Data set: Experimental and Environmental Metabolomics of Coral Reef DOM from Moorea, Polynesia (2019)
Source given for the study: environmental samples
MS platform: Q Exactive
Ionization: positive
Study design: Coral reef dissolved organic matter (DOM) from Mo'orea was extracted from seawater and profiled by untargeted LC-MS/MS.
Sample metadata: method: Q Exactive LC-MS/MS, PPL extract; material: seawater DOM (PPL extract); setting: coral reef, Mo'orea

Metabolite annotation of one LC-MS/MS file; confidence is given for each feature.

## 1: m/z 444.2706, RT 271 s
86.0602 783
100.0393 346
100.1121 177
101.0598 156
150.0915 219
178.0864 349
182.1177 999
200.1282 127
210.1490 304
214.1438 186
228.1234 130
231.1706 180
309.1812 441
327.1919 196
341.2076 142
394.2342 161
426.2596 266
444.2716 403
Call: Likely formula C21H37N3O7 ([M+H]+, ion C21H38N3O7+). Confidence 0.91.
Annotated peaks: m/z 444.2716 precursor | m/z 426.2596 C21H36N3O6+ loss of H2O | m/z 394.2342 C20H32N3O5+ loss of CH6O2 | m/z 341.2076 C17H29N2O5+ loss of C4H9NO2 | m/z 327.1919 C16H27N2O5+ loss of C5H11NO2 | m/z 309.1812 C16H25N2O4+ loss of C5H13NO3 | m/z 231.1706 C11H23N2O3+ | m/z 228.1234 C11H18NO4+ | m/z 214.1438 C11H20NO3+ | m/z 210.1490 C12H20NO2+ | m/z 200.1282 C10H18NO3+ | m/z 182.1177 C10H16NO2+ | m/z 178.0864 C10H12NO2+ | m/z 150.0915 C9H12NO+ | m/z 101.0598 C5H9O2+ | m/z 100.1121 C6H14N+ | m/z 100.0393 C4H6NO2+ | m/z 86.0602 C4H8NO+

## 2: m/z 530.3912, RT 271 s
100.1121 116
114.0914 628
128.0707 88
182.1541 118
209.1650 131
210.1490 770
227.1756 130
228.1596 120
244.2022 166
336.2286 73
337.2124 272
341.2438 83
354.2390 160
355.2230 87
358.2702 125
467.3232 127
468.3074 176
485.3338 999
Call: The ion is C26H52N5O6+. Another ion of the same compound would help confirm this. Confidence 0.93.
Annotated peaks: m/z 485.3338 C24H45N4O6+ loss of C2H7N | m/z 467.3232 C24H43N4O5+ loss of C2H9NO | m/z 358.2702 C18H36N3O4+ loss of C8H16N2O2 | m/z 355.2230 C18H31N2O5+ loss of C8H21N3O | m/z 354.2390 C18H32N3O4+ loss of C8H20N2O2 | m/z 341.2438 C18H33N2O4+ loss of C8H19N3O2 | m/z 244.2022 C12H26N3O2+ | m/z 228.1596 C12H22NO3+ | m/z 227.1756 C12H23N2O2+ | m/z 210.1490 C12H20NO2+ | m/z 209.1650 C12H21N2O+ | m/z 182.1541 C11H20NO+ | m/z 128.0707 C6H10NO2+ | m/z 114.0914 C6H12NO+ | m/z 100.1121 C6H14N+

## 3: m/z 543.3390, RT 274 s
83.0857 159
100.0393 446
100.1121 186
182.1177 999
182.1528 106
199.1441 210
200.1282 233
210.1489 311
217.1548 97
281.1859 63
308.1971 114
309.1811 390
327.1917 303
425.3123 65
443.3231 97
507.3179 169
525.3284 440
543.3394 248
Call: Likely formula C26H46N4O8 ([M+H]+, ion C26H47N4O8+). Confidence 0.98.
Annotated peaks: m/z 543.3394 precursor | m/z 525.3284 C26H45N4O7+ loss of H2O | m/z 507.3179 C26H43N4O6+ loss of 2 H2O | m/z 443.3231 C22H43N4O5+ loss of C4H4O3 | m/z 327.1917 C16H27N2O5+ | m/z 309.1811 C16H25N2O4+ | m/z 308.1971 C16H26N3O3+ | m/z 281.1859 C15H25N2O3+ | m/z 217.1548 C10H21N2O3+ | m/z 210.1489 C12H20NO2+ | m/z 200.1282 C10H18NO3+ | m/z 199.1441 C10H19N2O2+ | m/z 182.1177 C10H16NO2+ | m/z 100.1121 C6H14N+ | m/z 100.0393 C4H6NO2+ | m/z 83.0857 C6H11+

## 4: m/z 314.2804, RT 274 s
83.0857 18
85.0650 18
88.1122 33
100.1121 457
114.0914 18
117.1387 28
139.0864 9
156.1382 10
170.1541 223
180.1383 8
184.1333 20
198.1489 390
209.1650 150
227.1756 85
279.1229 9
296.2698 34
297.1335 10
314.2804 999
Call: Likely formula C17H35N3O2 ([M+H]+, ion C17H36N3O2+). Confidence 0.98.
Annotated peaks: m/z 314.2804 precursor | m/z 296.2698 C17H34N3O+ loss of H2O | m/z 227.1756 C12H23N2O2+ loss of C5H13N | m/z 198.1489 C11H20NO2+ loss of C6H16N2 | m/z 184.1333 C10H18NO2+ loss of C7H18N2 | m/z 170.1541 C10H20NO+ loss of C7H16N2O | m/z 117.1387 C6H17N2+ loss of C11H19NO2 | m/z 114.0914 C6H12NO+ | m/z 100.1121 C6H14N+ | m/z 88.1122 C5H14N+ | m/z 85.0650 C5H9O+
Possible structures for C17H35N3O2 [M+H]+ (probability): CCCCCNC(=O)CCCCC(=O)NCCCCCCN (in silico) (0.20) | something else (0.80)

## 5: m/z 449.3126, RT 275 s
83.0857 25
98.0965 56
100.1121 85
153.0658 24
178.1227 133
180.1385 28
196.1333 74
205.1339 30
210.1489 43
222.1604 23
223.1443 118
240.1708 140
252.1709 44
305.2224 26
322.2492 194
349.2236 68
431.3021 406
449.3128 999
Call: The ion is C24H41N4O4+. Confidence 0.99.
Annotated peaks: m/z 449.3128 precursor | m/z 431.3021 C24H39N4O3+ loss of H2O | m/z 349.2236 C18H29N4O3+ loss of C6H12O | m/z 322.2492 C18H32N3O2+ loss of C6H9NO2 | m/z 305.2224 C18H29N2O2+ loss of C6H12N2O2 | m/z 252.1709 C13H22N3O2+ loss of C11H19NO2 | m/z 240.1708 C12H22N3O2+ | m/z 223.1443 C12H19N2O2+ | m/z 222.1604 C12H20N3O+ | m/z 210.1489 C12H20NO2+ | m/z 205.1339 C12H17N2O+ | m/z 196.1333 C11H18NO2+ | m/z 180.1385 C11H18NO+ | m/z 178.1227 C11H16NO+ | m/z 153.0658 C7H9N2O2+ | m/z 100.1121 C6H14N+ | m/z 98.0965 C6H12N+ | m/z 83.0857 C6H11+
